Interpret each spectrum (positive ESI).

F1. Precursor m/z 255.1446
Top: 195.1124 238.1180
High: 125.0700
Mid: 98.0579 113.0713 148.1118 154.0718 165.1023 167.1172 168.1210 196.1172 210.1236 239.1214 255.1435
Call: Likely formula C11H18N4O3 ([M+H]+, ion C11H19N4O3+). Confidence 0.76. Retention 0.6 min.
Structure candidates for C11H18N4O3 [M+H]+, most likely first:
NC(=O)NCCCC1NC(=O)C2CCCN2C1=O (in silico) 0.22
something else 0.78
Peaks:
113.0713 = C5H9N2O+
125.0700 = C6H9N2O+
148.1118 = C10H14N+
165.1023 = C9H13N2O+ (loss of C2H6N2O2)
167.1172 = C9H15N2O+ (loss of C2H4N2O2)
195.1124 = C10H15N2O2+ (loss of CH4N2O)
210.1236 = C10H16N3O2+ (loss of CH3NO)
238.1180 = C11H16N3O3+ (loss of NH3)
255.1435 = precursor

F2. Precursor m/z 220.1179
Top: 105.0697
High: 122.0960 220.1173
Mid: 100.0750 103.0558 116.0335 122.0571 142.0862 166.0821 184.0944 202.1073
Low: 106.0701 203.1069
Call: Likely formula C9H17NO5 ([M+H]+, ion C9H18NO5+). Confidence 0.82. Retention 0.9 min.
Peaks:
100.0750 = C5H10NO+
105.0697 = C8H9+
116.0335 = C4H6NO3+
122.0960 = C8H12N+ (loss of CH6O5)
142.0862 = C7H12NO2+ (loss of C2H6O3)
202.1073 = C9H16NO4+ (loss of H2O)
220.1173 = precursor

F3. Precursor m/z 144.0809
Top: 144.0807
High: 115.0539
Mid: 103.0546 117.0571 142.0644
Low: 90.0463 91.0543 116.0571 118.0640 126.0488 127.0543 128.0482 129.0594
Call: Ion formula C10H10N+; adduct and structure open. Class: Indoles and derivatives. Confidence 1.00. Retention 1.5 min.
Peaks:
91.0543 = C7H7+ (loss of C3H3N)
103.0546 = C8H7+ (loss of C2H3N)
115.0539 = C9H7+ (loss of CH3N)
117.0571 = C8H7N+•
118.0640 = C8H8N+ (loss of C2H2)
127.0543 = C10H7+ (loss of NH3)
144.0807 = precursor

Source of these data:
Sample origin: Homo sapiens
Instrument: maXis
Study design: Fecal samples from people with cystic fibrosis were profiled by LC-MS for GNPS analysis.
This injection: material: feces; clinical group: cystic fibrosis
Study: CF Fecal study
Keywords: cystic fibrosis, fecal
Repository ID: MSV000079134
